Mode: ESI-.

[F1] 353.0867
[135.0435,10] C8H7O2-
[161.0221,2] C9H5O3-
[173.0440,18] C7H9O5-
[179.0335,24] C9H7O4-
[191.0547,100] C7H11O6-
[353.0862,5] precursor
Annotation: C16H18O9, seen as [M-H]-. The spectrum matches Chlorogenic Acid, O=C(C=Cc1ccc(O)c(O)c1)OC1CC(O)(C(=O)O)CC(O)C1O (MSI level 2). Could also be Cryptochlorogenic acid (O=C(C=Cc1ccc(O)c(O)c1)OC1C(O)CC(O)(C(=O)O)CC1O). (Organic oxygen compounds / Organooxygen compounds). Retention time: 8.5 min. Collision energy 30.

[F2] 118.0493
[72.0077,51] C2H2NO2-
[74.0231,100] C2H4NO2- glycinate
[118.0494,12] precursor
Annotation: threonine, CC(O)C(N)C(=O)O; C4H9NO3, [M-H]-. No standard was run. Class: Carboxylic acids and derivatives. Confidence 0.93. Retention time: 8.5 min. Collision energy 30.
Candidates for C4H9NO3 [M-H]-, with the chance of each: threonine, CC(O)C(N)C(=O)O 0.93; none of these 0.07

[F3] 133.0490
[71.0123,34] C3H3O2-
[87.0436,84] C4H7O2-
[133.0490,100] precursor
Annotation: Ion formula C5H9O4-; adduct and structure open. Confidence 0.91. Retention time: 8.5 min. Collision energy 30.

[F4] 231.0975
[50.9488,6]
[71.0121,8] C3H3O2-
[74.0227,6] C2H4NO2-
[88.0387,13] C3H6NO2-
[99.9237,7]
[103.8940,6]
[107.0889,6]
[115.0022,33] C4H3O4-
[115.0860,100] C5H11N2O-
[116.0700,44] C5H10NO2-
[116.9278,6]
[143.1169,7] C7H15N2O-
[187.1080,79] C8H15N2O3-
[187.1251,15]
[231.0964,99] precursor
Annotation: Ion formula C9H15N2O5-; adduct and structure open. Class: Carboxylic acids and derivatives. Confidence 1.00. Retention time: 8.5 min. Collision energy 30.

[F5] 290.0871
[128.0337,100] C5H6NO3-
[152.8128,2]
[168.8519,2]
[170.0438,5] C7H8NO4-
[200.0553,58] C8H10NO5-
[219.0965,2]
[230.0656,4] C9H12NO6-
[290.0875,9] precursor
Annotation: C11H16NO8-; most likely C11H17NO8 as [M-H]-. No structure assigned. Class: Carboxylic acids and derivatives. Confidence 0.99. Retention time: 8.5 min. Collision energy 30.
Candidates for C11H17NO8 [M-H]-, with the chance of each: N-Fructosyl pyroglutamate, O=C(O)C1CCC(=O)N1CC1(O)OC(CO)C(O)C1O 0.30; O=C(O)C1CCC(=O)N1CC1(O)OCC(O)C(O)C1O 0.17; O=C(CN1C(=O)CCC1C(=O)O)C(O)C(O)C(O)CO 0.05; none of these 0.48

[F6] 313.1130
[54.9161,3]
[59.0123,85] C2H3O2-
[71.0123,57] C3H3O2-
[85.0277,4] C4H5O2-
[89.0228,84] C3H5O3-
[101.0227,23] C4H5O3-
[113.0231,13] C5H5O3-
[115.1363,2]
[119.0337,3] C4H7O4-
[131.0340,19] C5H7O4-
[131.1453,2]
[149.0443,19] C5H9O5-
[163.0599,32] C6H11O5-
[168.1497,2]
[195.7969,2]
[218.0031,2]
[313.1129,100] precursor
Annotation: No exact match. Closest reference: maltitol, OCC(O)C(O)C(OC1OC(CO)C(O)C(O)C1O)C(O)CO ([M-H]- 343.1246), shifted by -30.0106 (-CH2O). Likely C11H22O10, observed as [M-H]-. The formula is firmer than the structure. Retention time: 8.5 min. Collision energy 30.

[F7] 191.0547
[57.0331,4]
[59.0122,3] C2H3O2-
[75.0291,1]
[85.0279,30] C4H5O2-
[87.0071,1] C3H3O3-
[93.0329,2] C6H5O-
[99.0069,1]
[102.9471,3]
[109.0277,1] C6H5O2-
[111.0072,1]
[111.0438,1] C6H7O2-
[123.0806,7]
[127.0385,2] C6H7O3-
[171.0283,1]
[173.0442,1] C7H9O5-
[191.0547,100] precursor
Annotation: Level 3: C7H12O6 | [M-H]- | Quinic acid or isomer | O=C(O)C1(O)CC(O)C(O)C(O)C1. Compound class: Organic oxygen compounds > Organooxygen compounds. Co-elutes with F1, which gives this ion as a fragment: possibly formed in the source. Retention time: 8.5 min. Collision energy 30.

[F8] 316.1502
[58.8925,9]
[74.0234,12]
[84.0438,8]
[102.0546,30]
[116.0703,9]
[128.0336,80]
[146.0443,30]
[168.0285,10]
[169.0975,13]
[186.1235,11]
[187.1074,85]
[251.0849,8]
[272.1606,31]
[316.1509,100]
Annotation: No confident match or formula. Retention time: 8.5 min. Collision energy 30.

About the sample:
Instrument: Thermo Q Exactive Plus Orbitrap
Method: HILIC, negative mode
Run type: pooled QC
Run details: material: Jejunum
Project: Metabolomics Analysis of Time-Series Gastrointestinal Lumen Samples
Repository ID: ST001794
